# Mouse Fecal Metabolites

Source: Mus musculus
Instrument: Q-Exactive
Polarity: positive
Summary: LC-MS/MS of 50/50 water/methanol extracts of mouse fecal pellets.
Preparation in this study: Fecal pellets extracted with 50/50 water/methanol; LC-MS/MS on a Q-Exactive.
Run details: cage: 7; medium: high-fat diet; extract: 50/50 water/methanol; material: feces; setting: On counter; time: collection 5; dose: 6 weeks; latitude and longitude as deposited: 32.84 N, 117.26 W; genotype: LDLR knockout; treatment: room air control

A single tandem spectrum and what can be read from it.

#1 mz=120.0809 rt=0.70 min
56.050 [11] C3H6N+ (loss of C5H4)
56.965 [3]
72.081 [3]
73.084 [5]
74.060 [22]
91.054 [3] C7H7+ (loss of CH3N)
93.070 [8] C7H9+ (loss of HCN)
102.055 [6]
103.054 [23] C8H7+ (loss of NH3)
120.081 [100] C8H10N+ (precursor)
ID: Ion formula C8H10N+; adduct and structure open. Estimated probability 0.98.
